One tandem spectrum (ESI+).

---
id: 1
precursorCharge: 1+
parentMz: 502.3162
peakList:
- [438.299, 207, "C28H40NO3+ (CH2O2 + H2O lost)"]
- [454.294, 37, "C28H40NO4+ (CH4O2 lost)"]
- [456.310, 817, "C28H42NO4+ (CH2O2 lost)"]
- [457.312, 320]
- [458.317, 50]
- [484.305, 153, "C29H42NO5+ (H2O lost)"]
- [500.289, 42]
- [502.315, 999, "C29H44NO6+ (precursor)"]
Composition C29H44NO6+; not identified further. (p = 0.93). tR 343 s.

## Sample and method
Source given for the study: Homo sapiens
Instrument: maXis
Data set: Mattress Dust
Tags: asthma
